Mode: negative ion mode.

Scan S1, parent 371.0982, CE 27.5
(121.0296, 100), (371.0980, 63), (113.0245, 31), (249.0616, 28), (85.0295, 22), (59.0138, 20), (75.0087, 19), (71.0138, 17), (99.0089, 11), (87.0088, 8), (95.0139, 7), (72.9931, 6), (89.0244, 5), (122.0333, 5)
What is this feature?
[M-H]-, C16H20O10, O=C(OCC(O)COC1OC(C(=O)O)C(O)C(O)C1O)c1ccccc1, 6-(3-benzoyloxy-2-hydroxypropoxy)-3,4,5-trihydroxyoxane-2-carboxylic acid [level 2] No standard was run, so an isomer is possible. Belongs to Organic oxygen compounds / Organooxygen compounds.
Peak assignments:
59.0138: C2H3O2-
71.0138: C3H3O2-
72.9931: C2HO3-
75.0087: C2H3O3-
85.0295: C4H5O2-
87.0088: C3H3O3-
89.0244: C3H5O3-
95.0139: C5H3O2-
99.0089: C4H3O3-
113.0245: C5H5O3-
121.0296: C7H5O2-
249.0616: C9H13O8-
371.0980: precursor

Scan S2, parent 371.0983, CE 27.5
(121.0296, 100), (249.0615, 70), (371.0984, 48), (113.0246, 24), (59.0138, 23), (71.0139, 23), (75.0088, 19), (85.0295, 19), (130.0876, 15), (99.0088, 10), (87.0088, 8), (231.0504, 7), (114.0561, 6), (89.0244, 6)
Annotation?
C16H20O10, seen as [M-H]-. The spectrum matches 6-(3-benzoyloxy-2-hydroxypropoxy)-3,4,5-trihydroxyoxane-2-carboxylic acid, O=C(OCC(O)COC1OC(C(=O)O)C(O)C(O)C1O)c1ccccc1 (MSI level 2). No standard was run, so an isomer is possible. (Organic oxygen compounds > Organooxygen compounds).
Peak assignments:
59.0138: C2H3O2-
71.0139: C3H3O2-
75.0088: C2H3O3-
85.0295: C4H5O2-
87.0088: C3H3O3-
89.0244: C3H5O3-
99.0088: C4H3O3-
113.0246: C5H5O3-
121.0296: C7H5O2-
249.0615: C9H13O8-
371.0984: precursor

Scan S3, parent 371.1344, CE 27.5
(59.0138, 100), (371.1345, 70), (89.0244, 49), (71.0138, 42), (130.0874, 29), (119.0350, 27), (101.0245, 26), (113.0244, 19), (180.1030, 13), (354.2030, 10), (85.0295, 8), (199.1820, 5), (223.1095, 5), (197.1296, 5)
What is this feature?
C17H23O9-; most likely C17H24O9 as [M-H]-. No structure assigned.
Peak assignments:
59.0138: C2H3O2-
71.0138: C3H3O2-
85.0295: C4H5O2-
89.0244: C3H5O3-
101.0245: C4H5O3-
113.0244: C5H5O3-
119.0350: C4H7O4-
371.1345: precursor

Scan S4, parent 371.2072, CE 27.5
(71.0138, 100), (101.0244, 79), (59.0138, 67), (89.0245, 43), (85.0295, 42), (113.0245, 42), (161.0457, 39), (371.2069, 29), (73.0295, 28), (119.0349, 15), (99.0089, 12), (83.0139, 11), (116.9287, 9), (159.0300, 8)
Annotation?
C19H31O7-; most likely C19H32O7 as [M-H]-. No structure assigned.
Peak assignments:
59.0138: C2H3O2-
71.0138: C3H3O2-
73.0295: C3H5O2-
83.0139: C4H3O2-
85.0295: C4H5O2-
89.0245: C3H5O3-
99.0089: C4H3O3-
101.0244: C4H5O3-
113.0245: C5H5O3-
119.0349: C4H7O4-
159.0300: C6H7O5-
161.0457: C6H9O5-
371.2069: precursor

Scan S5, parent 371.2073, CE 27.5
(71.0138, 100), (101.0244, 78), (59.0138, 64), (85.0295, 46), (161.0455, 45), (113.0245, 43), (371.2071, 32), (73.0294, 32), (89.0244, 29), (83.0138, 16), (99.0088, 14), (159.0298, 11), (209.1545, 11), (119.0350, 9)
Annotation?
Level 3: related to the [M-H]- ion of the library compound, CC(O)C=CC1C(C)C(OC2OC(CO)C(O)C(O)C2O)C(O)CC1(C)C, with -H2O (-18.0106 Da). That gives C19H31O7-. Suggests water lost: an anhydro form, or an in-source dehydration ion of the same compound.
Peak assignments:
59.0138: C2H3O2-
71.0138: C3H3O2-
73.0294: C3H5O2-
83.0138: C4H3O2-
85.0295: C4H5O2-
89.0244: C3H5O3-
99.0088: C4H3O3-
101.0244: C4H5O3-
113.0245: C5H5O3-
119.0350: C4H7O4-
159.0298: C6H7O5-
161.0455: C6H9O5-
209.1545: C13H21O2-
371.2071: precursor

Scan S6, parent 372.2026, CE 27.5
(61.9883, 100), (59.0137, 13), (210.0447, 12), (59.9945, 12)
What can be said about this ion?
Ion formula C18H30NO7-; adduct and structure open.
Peak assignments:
59.0137: C2H3O2-

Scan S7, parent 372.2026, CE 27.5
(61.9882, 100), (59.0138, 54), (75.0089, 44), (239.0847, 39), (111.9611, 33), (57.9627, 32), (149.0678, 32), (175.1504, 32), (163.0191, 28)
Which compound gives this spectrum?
Ion formula C18H30NO7-; adduct and structure open.
Peak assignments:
59.0138: C2H3O2-
75.0089: C2H3O3-
175.1504: C13H19-

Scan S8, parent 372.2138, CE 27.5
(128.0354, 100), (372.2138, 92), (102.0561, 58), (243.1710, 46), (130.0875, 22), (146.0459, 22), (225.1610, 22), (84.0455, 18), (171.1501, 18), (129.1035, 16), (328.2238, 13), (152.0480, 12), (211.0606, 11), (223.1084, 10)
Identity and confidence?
Ion formula C17H30N3O6-; adduct and structure open.
Peak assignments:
84.0455: C4H6NO-
102.0561: C4H8NO2-
128.0354: C5H6NO3-
129.1035: C6H13N2O-
130.0875: C6H12NO2-
146.0459: C5H8NO4-
152.0480: C8H8O3-•
171.1501: C9H19N2O-
211.0606: C8H9N3O4-•
225.1610: C12H21N2O2-
372.2138: precursor

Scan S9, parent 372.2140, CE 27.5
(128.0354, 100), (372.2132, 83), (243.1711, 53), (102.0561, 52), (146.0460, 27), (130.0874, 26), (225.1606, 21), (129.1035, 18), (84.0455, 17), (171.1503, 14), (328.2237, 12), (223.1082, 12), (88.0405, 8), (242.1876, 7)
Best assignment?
Ion formula C17H30N3O6-; adduct and structure open.
Peak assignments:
84.0455: C4H6NO-
88.0405: C3H6NO2-
102.0561: C4H8NO2-
128.0354: C5H6NO3-
129.1035: C6H13N2O-
130.0874: C6H12NO2-
146.0460: C5H8NO4-
171.1503: C9H19N2O-
225.1606: C12H21N2O2-
242.1876: C12H24N3O2-
372.2132: precursor

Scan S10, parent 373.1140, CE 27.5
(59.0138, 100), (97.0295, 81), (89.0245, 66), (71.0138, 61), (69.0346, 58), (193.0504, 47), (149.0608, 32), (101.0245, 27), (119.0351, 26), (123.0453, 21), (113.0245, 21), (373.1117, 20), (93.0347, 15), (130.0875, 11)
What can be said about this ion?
C16H21O10-; most likely C16H22O10 as [M-H]-. No structure assigned. Likely class: Organooxygen compounds.
Peak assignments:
59.0138: C2H3O2-
69.0346: C4H5O-
71.0138: C3H3O2-
89.0245: C3H5O3-
93.0347: C6H5O-
97.0295: C5H5O2-
101.0245: C4H5O3-
113.0245: C5H5O3-
119.0351: C4H7O4-
123.0453: C7H7O2-
149.0608: C9H9O2-
193.0504: C10H9O4-
373.1117: precursor
Chance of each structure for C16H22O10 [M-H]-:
Secologanic acid, C=CC1C(OC2OC(CO)C(O)C(O)C2O)OC=C2C(=O)OC(O)CC21 0.08
Secologanate, C=CC1C(OC2OC(CO)C(O)C(O)C2O)OC=C(C(=O)O)C1CC=O 0.04
none of these 0.88

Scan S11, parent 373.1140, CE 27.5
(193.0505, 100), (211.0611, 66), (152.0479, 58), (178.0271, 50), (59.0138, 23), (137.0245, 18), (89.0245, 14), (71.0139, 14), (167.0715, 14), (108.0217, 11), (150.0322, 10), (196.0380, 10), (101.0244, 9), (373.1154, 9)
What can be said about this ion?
C16H21O10-; most likely C16H22O10 as [M-H]-. No structure assigned. Likely class: Organooxygen compounds.
Peak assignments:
59.0138: C2H3O2-
71.0139: C3H3O2-
89.0245: C3H5O3-
101.0244: C4H5O3-
108.0217: C6H4O2-•
137.0245: C7H5O3-
150.0322: C8H6O3-•
152.0479: C8H8O3-•
167.0715: C9H11O3-
178.0271: C9H6O4-•
193.0505: C10H9O4-
196.0380: C9H8O5-•
211.0611: C10H11O5-
373.1154: precursor
Chance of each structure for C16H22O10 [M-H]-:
COc1cc(C(=O)C(O)COC2OC(CO)C(O)C(O)C2O)ccc1O (in silico) 0.15
COc1cc(C(=O)C(CO)OC2OC(CO)C(O)C(O)C2O)ccc1O (in silico) 0.06
none of these 0.79

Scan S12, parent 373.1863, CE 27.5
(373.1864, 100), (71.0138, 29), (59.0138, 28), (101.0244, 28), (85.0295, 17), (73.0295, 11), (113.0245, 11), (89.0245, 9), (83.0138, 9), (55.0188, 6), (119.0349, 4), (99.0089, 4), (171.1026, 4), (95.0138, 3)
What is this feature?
Tentative: 2-[2-[(Z)-pent-2-enyl]-3-[3,4,5-trihydroxy-6-(hydroxymethyl)oxan-2-yl]oxycyclopentyl]acetic acid (C18H30O8, [M-H]-), CCC=CCC1C(CC(=O)O)CCC1OC1OC(CO)C(O)C(O)C1O, or a close isomer. (Lipids and lipid-like molecules > Fatty Acyls).
Peak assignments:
55.0188: C3H3O-
59.0138: C2H3O2-
71.0138: C3H3O2-
73.0295: C3H5O2-
83.0138: C4H3O2-
85.0295: C4H5O2-
89.0245: C3H5O3-
95.0138: C5H3O2-
101.0244: C4H5O3-
113.0245: C5H5O3-
119.0349: C4H7O4-
373.1864: precursor

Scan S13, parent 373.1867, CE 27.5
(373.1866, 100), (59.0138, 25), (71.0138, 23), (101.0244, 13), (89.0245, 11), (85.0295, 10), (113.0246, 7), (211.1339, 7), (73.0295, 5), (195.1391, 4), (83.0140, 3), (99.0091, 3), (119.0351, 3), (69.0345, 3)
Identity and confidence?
Formula C18H30O8, ion [M-H]-. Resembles 2-[2-[(Z)-pent-2-enyl]-3-[3,4,5-trihydroxy-6-(hydroxymethyl)oxan-2-yl]oxycyclopentyl]acetic acid (CCC=CCC1C(CC(=O)O)CCC1OC1OC(CO)C(O)C(O)C1O) but not peak for peak; possibly an isomer. Compound class: Lipids and lipid-like molecules / Fatty Acyls.
Peak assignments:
59.0138: C2H3O2-
71.0138: C3H3O2-
73.0295: C3H5O2-
83.0140: C4H3O2-
85.0295: C4H5O2-
89.0245: C3H5O3-
101.0244: C4H5O3-
113.0246: C5H5O3-
119.0351: C4H7O4-
211.1339: C12H19O3-
373.1866: precursor

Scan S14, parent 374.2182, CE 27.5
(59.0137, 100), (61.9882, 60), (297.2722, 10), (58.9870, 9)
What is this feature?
Ion formula C18H32NO7-; adduct and structure open.
Peak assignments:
59.0137: C2H3O2-

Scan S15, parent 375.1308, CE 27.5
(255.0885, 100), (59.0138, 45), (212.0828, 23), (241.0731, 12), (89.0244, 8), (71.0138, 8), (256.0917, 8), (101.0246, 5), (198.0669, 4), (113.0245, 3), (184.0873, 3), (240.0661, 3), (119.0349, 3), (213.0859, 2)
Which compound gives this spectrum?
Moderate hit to Riboflavin, c1(=O)[nH]c(=O)nc2n(CC(O)C(O)C(O)CO)c3cc(C)c(C)cc3nc1-2; C17H20N4O6 as [M-H]-. The formula is firmer than the structure. (Organoheterocyclic compounds > Pteridines and derivatives).
Peak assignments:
59.0138: C2H3O2-
71.0138: C3H3O2-
212.0828: C12H10N3O-
255.0885: C12H15O6-

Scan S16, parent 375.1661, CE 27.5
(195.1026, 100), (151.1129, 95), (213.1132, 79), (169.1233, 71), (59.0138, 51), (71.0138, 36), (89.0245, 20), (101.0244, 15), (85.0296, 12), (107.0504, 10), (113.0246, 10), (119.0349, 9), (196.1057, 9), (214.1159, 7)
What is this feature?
C17H27O9-; most likely C17H28O9 as [M-H]-. No structure assigned.
Peak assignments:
59.0138: C2H3O2-
71.0138: C3H3O2-
85.0296: C4H5O2-
89.0245: C3H5O3-
101.0244: C4H5O3-
107.0504: C7H7O-
113.0246: C5H5O3-
119.0349: C4H7O4-
151.1129: C10H15O-
169.1233: C10H17O2-
195.1026: C11H15O3-
213.1132: C11H17O4-

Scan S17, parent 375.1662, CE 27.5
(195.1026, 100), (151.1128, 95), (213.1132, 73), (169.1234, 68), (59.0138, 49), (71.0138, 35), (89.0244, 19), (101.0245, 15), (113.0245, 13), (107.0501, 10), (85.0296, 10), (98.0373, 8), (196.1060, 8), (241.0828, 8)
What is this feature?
C17H27O9-; most likely C17H28O9 as [M-H]-. No structure assigned.
Peak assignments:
59.0138: C2H3O2-
71.0138: C3H3O2-
85.0296: C4H5O2-
89.0244: C3H5O3-
101.0245: C4H5O3-
107.0501: C7H7O-
113.0245: C5H5O3-
151.1128: C10H15O-
169.1234: C10H17O2-
195.1026: C11H15O3-
213.1132: C11H17O4-

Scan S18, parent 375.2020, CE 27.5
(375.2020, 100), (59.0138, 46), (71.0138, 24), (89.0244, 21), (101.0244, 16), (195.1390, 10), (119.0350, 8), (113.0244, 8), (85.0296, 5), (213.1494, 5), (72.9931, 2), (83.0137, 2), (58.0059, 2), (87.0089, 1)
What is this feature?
C18H31O8-; most likely C18H32O8 as [M-H]-. No structure assigned.
Peak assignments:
59.0138: C2H3O2-
71.0138: C3H3O2-
72.9931: C2HO3-
83.0137: C4H3O2-
85.0296: C4H5O2-
89.0244: C3H5O3-
101.0244: C4H5O3-
113.0244: C5H5O3-
119.0350: C4H7O4-
195.1390: C12H19O2-
213.1494: C12H21O3-
375.2020: precursor
Chance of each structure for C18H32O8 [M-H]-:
O=C(O)CCCCCCCC=CCCOC1OC(CO)C(O)C(O)C1O 0.25
none of these 0.75

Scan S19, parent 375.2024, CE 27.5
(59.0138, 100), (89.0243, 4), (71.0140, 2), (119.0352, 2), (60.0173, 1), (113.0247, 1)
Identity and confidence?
Ion formula C18H31O8-; adduct and structure open.
Peak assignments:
59.0138: C2H3O2-

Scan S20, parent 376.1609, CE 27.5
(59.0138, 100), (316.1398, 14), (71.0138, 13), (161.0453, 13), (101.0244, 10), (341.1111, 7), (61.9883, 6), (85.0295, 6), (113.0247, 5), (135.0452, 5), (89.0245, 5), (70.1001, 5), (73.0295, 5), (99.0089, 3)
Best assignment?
Ion formula C16H26NO9-; adduct and structure open.
Peak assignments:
59.0138: C2H3O2-
71.0138: C3H3O2-
73.0295: C3H5O2-
85.0295: C4H5O2-
89.0245: C3H5O3-
101.0244: C4H5O3-
113.0247: C5H5O3-
135.0452: C8H7O2-
161.0453: C6H9O5-

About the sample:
Study organism: Lycium chinense
Instrument: Q Exactive
Data set: Reference metabolome of Lycium chinense, several tissues, redundant spectra removed
